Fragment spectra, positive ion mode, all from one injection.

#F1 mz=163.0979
54.0344 (42, C3H4N+), 73.0288 (14), 81.0450 (49, C4H5N2+ (loss of C4H6N2)), 82.0528 (100), 83.0243 (16), 83.0606 (7, C4H7N2+ (loss of C4H4N2)), 121.0635 (6), 122.0713 (30, C6H8N3+ (loss of C2H3N)), 123.0792 (79, C6H9N3+•), 124.0826 (6), 124.0871 (10, C6H10N3+ (loss of C2HN)), 136.0869 (6, C7H10N3+ (loss of HCN)), 140.0820 (16), 163.0981 (36, precursor)
Annotation?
Composition C8H11N4+; not identified further. Observed at 7.2 min.

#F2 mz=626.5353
57.0704 (38, C4H9+), 67.0547 (27, C5H7+), 71.0860 (32, C5H11+), 74.0968 (24), 81.0701 (53, C6H9+), 83.0859 (27, C6H11+), 95.0856 (64, C7H11+), 97.1013 (25, C7H13+), 109.1013 (43, C8H13+), 311.2585 (25, C19H35O3+), 313.2742 (100, C19H37O3+), 327.2533 (23, C19H35O4+), 339.2899 (68, C21H39O3+), 353.2688 (24, C21H37O4+)
What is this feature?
Composition C37H72NO6+; not identified further. Observed at 7.3 min.

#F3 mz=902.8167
57.0704 (29, C4H9+), 67.0546 (42, C5H7+), 69.0703 (62, C5H9+), 81.0701 (82, C6H9+), 83.0858 (51, C6H11+), 93.0700 (20, C7H9+), 95.0856 (100, C7H11+), 97.1013 (31, C7H13+), 107.0856 (21, C8H11+), 109.1014 (57, C8H13+), 121.1013 (44, C9H13+), 135.1169 (30, C10H15+), 265.2528 (26, C18H33O+), 603.5351 (26, C39H71O4+)
Annotation?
Level 3: TG 54:3 | C57H104O6 | [M+NH4]+. Observed at 7.3 min.

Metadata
Mass spectrometer: Q Exactive
Sample metadata: method: no injection blank; run type: blank
Repository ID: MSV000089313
